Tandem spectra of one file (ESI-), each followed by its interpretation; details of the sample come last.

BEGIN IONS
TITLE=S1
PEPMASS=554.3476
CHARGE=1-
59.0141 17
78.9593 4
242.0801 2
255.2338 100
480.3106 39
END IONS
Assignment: Ion formula C26H53NO9P-; adduct and structure open. (p = 1.00). RT = 881 s CE 40.
Assigned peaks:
- 59.0141: C2H3O2-
- 78.9593: O3P-
- 255.2338: C16H31O2-
- 480.3106: C23H47NO7P- loss of C3H6O2

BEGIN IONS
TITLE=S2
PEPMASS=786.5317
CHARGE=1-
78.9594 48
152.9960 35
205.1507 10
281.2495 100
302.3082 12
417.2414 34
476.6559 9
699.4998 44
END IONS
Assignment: Fragments are those of a phosphatidylserine. Mass fits PS 18:1_18:1, C42H78NO10P, as [M-H]-. Chain lengths come from the fragments; sn-positions and double-bond positions are open. RT = 885 s CE 40.
Assigned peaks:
- 78.9594: O3P-
- 152.9960: C3H6O5P-
- 281.2495: C18H33O2-
- 302.3082: C18H40NO2-
- 417.2414: C21H38O6P-
- 699.4998: C39H72O8P- loss of C3H5NO2

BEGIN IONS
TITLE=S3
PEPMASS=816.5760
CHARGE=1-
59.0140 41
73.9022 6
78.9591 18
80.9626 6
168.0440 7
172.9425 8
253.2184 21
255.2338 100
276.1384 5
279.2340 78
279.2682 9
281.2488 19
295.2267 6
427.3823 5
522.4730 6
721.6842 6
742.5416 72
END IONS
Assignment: Fragments are those of a phosphatidylcholine. Mass fits PC 16:0_18:2, C42H80NO8P, as [M+CH3COO]-. RT = 890 s CE 40.
Assigned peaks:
- 59.0140: C2H3O2-
- 78.9591: O3P-
- 168.0440: C4H11NO4P-
- 253.2184: C16H29O2-
- 255.2338: C16H31O2-
- 276.1384: C12H23NO4P-
- 279.2340: C18H31O2-
- 281.2488: C18H33O2-
- 742.5416: C41H77NO8P- loss of C3H6O2

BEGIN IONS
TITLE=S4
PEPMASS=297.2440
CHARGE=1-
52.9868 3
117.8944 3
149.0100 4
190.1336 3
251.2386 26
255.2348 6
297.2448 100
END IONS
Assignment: Ion formula C18H33O3-; adduct and structure open. (p = 1.00). RT = 891 s CE 40.
Assigned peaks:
- 251.2386: C17H31O- loss of CH2O2
- 297.2448: precursor

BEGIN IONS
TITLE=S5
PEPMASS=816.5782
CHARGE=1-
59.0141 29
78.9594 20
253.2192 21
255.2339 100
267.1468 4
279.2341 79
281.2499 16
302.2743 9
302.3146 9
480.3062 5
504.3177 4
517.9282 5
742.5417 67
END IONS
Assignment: Lipid: PC 16:0_18:2 (C42H80NO8P, [M+CH3COO]-). Double-bond positions are not determined. RT = 891 s CE 40.
Assigned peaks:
- 59.0141: C2H3O2-
- 78.9594: O3P-
- 255.2339: C16H31O2-
- 279.2341: C18H31O2-
- 281.2499: C18H33O2-
- 742.5417: C41H77NO8P- loss of C3H6O2

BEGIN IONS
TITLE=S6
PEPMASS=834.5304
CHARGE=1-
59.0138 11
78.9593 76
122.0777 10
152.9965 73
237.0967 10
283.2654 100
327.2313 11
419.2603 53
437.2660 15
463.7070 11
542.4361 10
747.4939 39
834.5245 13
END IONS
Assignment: Ion C46H77NO10P-, likely [M-H]- of C46H78NO10P; structure open. (p = 0.98). RT = 892 s CE 40.
Assigned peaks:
- 59.0138: C2H3O2-
- 78.9593: O3P-
- 152.9965: C3H6O5P-
- 283.2654: C18H35O2-
- 327.2313: C15H36O5P-
- 419.2603: C28H35O3-
- 542.4361: C31H61NO4P-
- 834.5245: precursor

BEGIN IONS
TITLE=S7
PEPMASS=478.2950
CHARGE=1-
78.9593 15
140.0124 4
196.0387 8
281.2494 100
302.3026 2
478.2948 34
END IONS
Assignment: lysophosphatidylethanolamine; LPE 18:1; C23H46NO7P; [M-H]-. Double-bond position and branching are not determined. RT = 893 s CE 40.
Assigned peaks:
- 78.9593: O3P-
- 196.0387: C5H11NO5P-
- 281.2494: C18H33O2- loss of C5H12NO5P
- 478.2948: precursor

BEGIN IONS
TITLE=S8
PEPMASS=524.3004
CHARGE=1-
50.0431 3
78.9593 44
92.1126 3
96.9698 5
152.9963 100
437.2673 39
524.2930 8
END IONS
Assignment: Ion formula C24H47NO9P-; adduct and structure open. (p = 1.00). RT = 893 s CE 40.
Assigned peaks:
- 78.9593: O3P-
- 96.9698: H2O4P-
- 152.9963: C3H6O5P-
- 437.2673: C21H42O7P- loss of C3H5NO2

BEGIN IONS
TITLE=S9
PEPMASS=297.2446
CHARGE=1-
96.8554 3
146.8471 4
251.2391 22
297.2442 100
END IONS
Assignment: Ion formula C18H33O3-; adduct and structure open. Likely class: Fatty Acyls. (p = 1.00). RT = 893 s CE 40.
Assigned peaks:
- 251.2391: C17H31O- loss of CH2O2
- 297.2442: precursor

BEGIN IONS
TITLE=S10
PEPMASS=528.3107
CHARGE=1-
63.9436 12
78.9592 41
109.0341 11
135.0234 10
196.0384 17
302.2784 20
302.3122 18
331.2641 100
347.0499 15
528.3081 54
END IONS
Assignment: [M-H]- of LPE 22:4, C27H48NO7P (rule-based lipid annotation). Double-bond position and branching are not determined. RT = 896 s CE 40.
Assigned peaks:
- 78.9592: O3P-
- 196.0384: C5H11NO5P-
- 528.3081: precursor

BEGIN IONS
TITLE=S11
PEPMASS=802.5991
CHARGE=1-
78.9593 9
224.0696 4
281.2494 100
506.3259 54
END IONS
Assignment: Unassigned. RT = 896 s CE 40.

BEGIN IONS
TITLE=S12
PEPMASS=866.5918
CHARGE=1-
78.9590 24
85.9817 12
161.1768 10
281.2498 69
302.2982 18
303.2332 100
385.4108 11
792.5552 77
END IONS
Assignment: Head-group and chain ions give phosphatidylcholine: PC 18:1_20:4, C46H82NO8P, [M+CH3COO]-. RT = 897 s CE 40.
Assigned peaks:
- 78.9590: O3P-
- 281.2498: C18H33O2-
- 303.2332: C20H31O2-
- 792.5552: C45H79NO8P- loss of C3H6O2

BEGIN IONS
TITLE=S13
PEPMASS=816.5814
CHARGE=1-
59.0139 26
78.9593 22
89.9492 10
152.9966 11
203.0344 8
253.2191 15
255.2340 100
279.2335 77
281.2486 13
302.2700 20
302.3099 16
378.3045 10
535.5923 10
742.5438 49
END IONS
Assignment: phosphatidylcholine; PC 16:0_18:2; C42H80NO8P; [M+CH3COO]-. RT = 898 s CE 40.
Assigned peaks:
- 59.0139: C2H3O2-
- 78.9593: O3P-
- 152.9966: C3H6O5P-
- 255.2340: C16H31O2-
- 279.2335: C18H31O2-
- 281.2486: C18H33O2-
- 302.2700: C17H36NO3-
- 742.5438: C41H77NO8P- loss of C3H6O2

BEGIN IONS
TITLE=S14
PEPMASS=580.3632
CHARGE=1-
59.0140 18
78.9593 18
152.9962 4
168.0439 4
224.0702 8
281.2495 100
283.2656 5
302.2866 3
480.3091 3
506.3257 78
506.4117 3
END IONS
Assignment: Ion formula C28H55NO9P-; adduct and structure open. (p = 1.00). RT = 898 s CE 40.
Assigned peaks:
- 59.0140: C2H3O2-
- 78.9593: O3P-
- 168.0439: C4H11NO4P-
- 224.0702: C7H15NO5P-
- 281.2495: C18H33O2-
- 283.2656: C18H35O2-
- 506.3257: C25H49NO7P- loss of C3H6O2

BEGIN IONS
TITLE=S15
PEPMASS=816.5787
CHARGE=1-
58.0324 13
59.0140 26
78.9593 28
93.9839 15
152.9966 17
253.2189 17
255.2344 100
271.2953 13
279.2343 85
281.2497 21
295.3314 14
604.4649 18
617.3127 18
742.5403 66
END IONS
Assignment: PC 16:0_18:2, C42H80NO8P, [M+CH3COO]-; phosphatidylcholine by its class-specific fragments. RT = 899 s CE 40.
Assigned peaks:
- 59.0140: C2H3O2-
- 78.9593: O3P-
- 152.9966: C3H6O5P-
- 253.2189: C16H29O2-
- 255.2344: C16H31O2-
- 279.2343: C18H31O2-
- 281.2497: C18H33O2-
- 604.4649: C37H65O4P-•
- 742.5403: C41H77NO8P- loss of C3H6O2

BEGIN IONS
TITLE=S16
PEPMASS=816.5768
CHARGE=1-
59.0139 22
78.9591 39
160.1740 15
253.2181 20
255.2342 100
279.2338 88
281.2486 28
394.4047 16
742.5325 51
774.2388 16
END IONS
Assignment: Ion C44H83NO10P-, likely [M+CH3COO]- of C42H80NO8P; structure open. (p = 0.98). RT = 900 s CE 40.
Assigned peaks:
- 59.0139: C2H3O2-
- 78.9591: O3P-
- 253.2181: C16H29O2-
- 255.2342: C16H31O2-
- 279.2338: C18H31O2-
- 281.2486: C18H33O2-

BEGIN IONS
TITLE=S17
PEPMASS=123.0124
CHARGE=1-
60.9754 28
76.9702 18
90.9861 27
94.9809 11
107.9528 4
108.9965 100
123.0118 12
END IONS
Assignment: Tentative composition C3H7O3S-. (p = 0.63). RT = 901 s CE 40.
Assigned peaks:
- 60.9754: CHOS- loss of C2H6O2
- 76.9702: CHO2S- loss of C2H6O
- 90.9861: C2H3O2S- loss of CH4O
- 94.9809: CH3O3S- loss of C2H4
- 108.9965: C2H5O3S- loss of CH2
- 123.0118: precursor

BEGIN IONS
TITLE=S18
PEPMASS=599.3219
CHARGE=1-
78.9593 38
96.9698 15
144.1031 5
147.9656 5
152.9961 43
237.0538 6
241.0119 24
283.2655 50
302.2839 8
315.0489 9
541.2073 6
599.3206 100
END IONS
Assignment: LPI 18:0, C27H53O12P, [M-H]-; lysophosphatidylinositol by its class-specific fragments. Branching and the place of the chain on the backbone are not determined. RT = 902 s CE 40.
Assigned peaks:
- 78.9593: O3P-
- 96.9698: H2O4P-
- 147.9656: C3O7-•
- 152.9961: C3H6O5P-
- 237.0538: C8H14O6P-
- 241.0119: C6H10O8P-
- 283.2655: C18H35O2-
- 315.0489: C9H16O10P-
- 599.3206: precursor

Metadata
Organism or sample type: Mus musculus
Acquired on: Thermo Q Exactive HF hybrid Orbitrap
Material: anterior cingulate cortex
Strain: C57 (wild-type control for Shank3b)
Genotype: wild type
Run details: chromatography: Reversed phase; Thermo Hypersil GOLD aQ (100 x 2.1mm,1.9um); treatment: WT; sample source: Anterior Cingulate Cortex
Title: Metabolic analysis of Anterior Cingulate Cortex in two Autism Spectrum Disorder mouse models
